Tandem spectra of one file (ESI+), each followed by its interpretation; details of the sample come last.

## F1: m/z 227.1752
<81.070, 3>|<83.086, 6> [C6H11+ (loss of C6H12N2O2)]|<93.070, 3>|<95.086, 3>|<100.112, 100> [C6H14N+ (loss of C6H9NO2)]|<107.086, 4> [C8H11+ (loss of C4H12N2O2)]|<121.101, 3>|<135.081, 3>|<139.075, 3>|<181.086, 4>|<209.165, 31> [C12H21N2O+ (loss of H2O)]|<227.176, 56> [C12H23N2O2+ precursor]
ID: The ion is C12H23N2O2+. Confidence 1.00. Retention 0.1 min.

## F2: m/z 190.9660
<111.044, 3>|<129.010, 18>|<139.006, 9>|<146.976, 24> [C6H5Cl2+ (loss of CO2)]|<172.956, 100> [C7H3Cl2O+ (loss of H2O)]|<190.966, 88> [C7H5Cl2O2+ precursor]
ID: Likely formula C7H4Cl2O2 ([M+H]+, ion C7H5Cl2O2+). Class: Benzene and substituted derivatives. Confidence 1.00. Retention 0.2 min.
Chance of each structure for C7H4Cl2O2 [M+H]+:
- 2,4-Dichlorobenzoic acid, O=C(O)c1ccc(Cl)cc1Cl, p=0.30
- 2,6-dichlorobenzoic acid, O=C(O)c1c(Cl)cccc1Cl, p=0.10
- 2,5-dichlorobenzoic acid, O=C(O)c1cc(Cl)ccc1Cl, p=0.09
- 3,4-dichlorobenzoic acid, O=C(O)c1ccc(Cl)c(Cl)c1, p=0.05
- 2,3-dichlorobenzoic acid, O=C(O)c1cccc(Cl)c1Cl, p=0.05
- not listed, p=0.41

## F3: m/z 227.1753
<83.086, 5> [C6H11+ (loss of C6H12N2O2)]|<95.086, 4>|<100.112, 100> [C6H14N+ (loss of C6H9NO2)]|<107.085, 4>|<121.101, 3>|<135.080, 4> [C9H11O+ (loss of C3H12N2O)]|<163.075, 3>|<181.085, 3>|<209.165, 34> [C12H21N2O+ (loss of H2O)]|<227.176, 55> [C12H23N2O2+ precursor]
ID: The ion is C12H23N2O2+. Confidence 1.00. Retention 0.4 min.

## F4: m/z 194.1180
<107.049, 2>|<108.961, 2>|<121.065, 2>|<121.089, 2>|<135.044, 25> [C8H7O2+ (loss of C3H9N)]|<148.112, 2> [C10H14N+ (loss of CH2O2)]|<149.060, 50> [C9H9O2+ (loss of C2H7N)]|<176.071, 2>|<176.107, 10> [C11H14NO+ (loss of H2O)]|<194.118, 100> [C11H16NO2+ precursor]
ID: The ion is C11H16NO2+. Confidence 1.00. Retention 0.7 min.

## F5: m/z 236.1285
<86.097, 15> [C5H12N+ (loss of C8H6O3)]|<91.054, 4> [C7H7+ (loss of C6H11NO3)]|<121.076, 2>|<151.075, 21> [C9H11O2+ (loss of C4H7NO)]|<156.138, 3>|<174.149, 6>|<176.107, 2> [C11H14NO+ (loss of C2H4O2)]|<178.088, 2>|<190.123, 3> [C12H16NO+ (loss of CH2O2)]|<200.107, 2> [C13H14NO+ (loss of 2 H2O)]|<218.083, 2>|<218.118, 9> [C13H16NO2+ (loss of H2O)]|<218.155, 2>|<236.129, 100> [C13H18NO3+ precursor]
ID: The ion is C13H18NO3+. Confidence 0.94. Retention 0.7 min.

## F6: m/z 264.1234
<101.060, 2> [C5H9O2+ (loss of C9H9NO2)]|<120.081, 1> [C8H10N+ (loss of C6H8O4)]|<144.066, 2> [C6H10NO3+ (loss of C8H8O)]|<164.921, 1>|<190.123, 2> [C12H16NO+ (loss of C2H2O3)]|<204.102, 2> [C12H14NO2+ (loss of C2H4O2)]|<218.083, 2>|<218.117, 3> [C13H16NO2+ (loss of CH2O2)]|<220.133, 2> [C13H18NO2+ (loss of CO2)]|<246.075, 2>|<246.112, 12> [C14H16NO3+ (loss of H2O)]|<246.149, 3>|<247.112, 2>|<264.124, 100> [C14H18NO4+ precursor]
ID: The ion is C14H18NO4+. Confidence 1.00. Retention 0.7 min.

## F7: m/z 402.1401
<80.948, 24>|<231.102, 20> [C14H15O3+ (loss of C3H9NO7)]|<259.098, 20> [C15H15O4+ (loss of C2H9NO6)]|<275.092, 28> [C15H15O5+ (loss of C2H9NO5)]|<303.087, 46> [C16H15O6+ (loss of CH9NO4)]|<303.124, 26>|<321.097, 61> [C16H17O7+ (loss of CH7NO3)]|<331.084, 29>|<331.115, 27>|<339.110, 29>|<349.093, 69> [C17H17O8+ (loss of 2 H2O + NH3)]|<367.065, 23>|<367.103, 100> [C17H19O9+ (loss of H2O + NH3)]|<385.116, 53>
ID: Likely formula C17H20O10 ([M+NH4]+, ion C17H24NO10+). Confidence 0.92. Retention 0.8 min.

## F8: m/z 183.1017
<93.070, 42> [C7H9+ (loss of C3H6O3)]|<95.086, 55> [C7H11+ (loss of C3H4O3)]|<97.065, 42> [C6H9O+ (loss of C4H6O2)]|<99.044, 56> [C5H7O2+ (loss of C5H8O)]|<109.101, 27> [C8H13+ (loss of C2H2O3)]|<113.964, 65>|<119.086, 35> [C9H11+ (loss of CH2O2 + H2O)]|<123.080, 89> [C8H11O+ (loss of C2H4O2)]|<125.060, 100> [C7H9O2+ (loss of C3H6O)]|<131.974, 29>|<137.096, 88> [C9H13O+ (loss of CH2O2)]|<147.080, 32> [C10H11O+ (loss of 2 H2O)]|<165.091, 97> [C10H13O2+ (loss of H2O)]|<183.101, 40> [C10H15O3+ precursor]
ID: The ion is C10H15O3+. Confidence 1.00. Retention 0.9 min.

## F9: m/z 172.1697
<83.049, 6> [C5H7O+ (loss of C5H15N)]|<88.076, 2>|<109.101, 4> [C8H13+ (loss of C2H9NO)]|<112.076, 6>|<112.112, 71> [C7H14N+ (loss of C3H8O)]|<114.091, 3> [C6H12NO+ (loss of C4H10)]|<116.107, 4> [C6H14NO+ (loss of C4H8)]|<126.055, 3>|<154.087, 3>|<154.123, 29>|<172.170, 100> [C10H22NO+ precursor]
ID: Likely formula C10H21NO ([M+H]+, ion C10H22NO+). Confidence 0.94. Retention 0.9 min.

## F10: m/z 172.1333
<83.049, 7> [C5H7O+ (loss of C4H11NO)]|<109.101, 7> [C8H13+ (loss of CH5NO2)]|<112.076, 6> [C6H10NO+ (loss of C3H8O)]|<112.112, 100> [C7H14N+ (loss of C2H4O2)]|<154.123, 42> [C9H16NO+ (loss of H2O)]|<172.133, 25> [C9H18NO2+ precursor]
ID: Likely formula C9H17NO2 ([M+H]+, ion C9H18NO2+). Confidence 0.96. Retention 0.9 min.

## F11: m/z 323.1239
<83.049, 2> [C5H7O+]|<191.119, 4>|<216.103, 2> [C13H14NO2+ (loss of C2H5NO4)]|<259.107, 3> [C14H15N2O3+ (loss of CH2O2 + H2O)]|<261.124, 3> [C14H17N2O3+ (loss of CH2O3)]|<277.118, 8> [C14H17N2O4+ (loss of CH2O2)]|<278.105, 3>|<287.103, 5> [C15H15N2O4+ (loss of 2 H2O)]|<305.076, 3>|<305.114, 21> [C15H17N2O5+ (loss of H2O)]|<305.149, 7>|<306.098, 5> [C15H16NO6+ (loss of NH3)]|<306.143, 2>|<323.125, 100> [C15H19N2O6+ precursor]
ID: The ion is C15H19N2O6+. Confidence 0.99. Retention 1.0 min.

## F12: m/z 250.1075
<100.112, 2>|<111.044, 2> [C6H7O2+ (loss of C7H9NO2)]|<130.050, 6> [C5H8NO3+ (loss of C8H8O)]|<162.091, 1> [C10H12NO+ (loss of C3H4O3)]|<164.071, 2> [C9H10NO2+ (loss of C4H6O2)]|<190.086, 2> [C11H12NO2+ (loss of C2H4O2)]|<204.101, 4>|<206.117, 3> [C12H16NO2+ (loss of CO2)]|<222.113, 2> [C12H16NO3+ (loss of CO)]|<232.073, 2> [C13H12O4+•]|<232.096, 10> [C13H14NO3+ (loss of H2O)]|<232.134, 3>|<233.093, 2>|<250.108, 100> [C13H16NO4+ precursor]
ID: The ion is C13H16NO4+. Confidence 0.99. Retention 1.0 min.

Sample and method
Source given for the study: environmental samples
Mass spectrometer: Q Exactive
Study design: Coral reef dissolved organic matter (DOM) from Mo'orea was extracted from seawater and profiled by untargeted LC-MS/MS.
Setting: coral reef, Mo'orea
Method: Q Exactive LC-MS/MS, PPL extract
Material: seawater DOM (PPL extract)
Project: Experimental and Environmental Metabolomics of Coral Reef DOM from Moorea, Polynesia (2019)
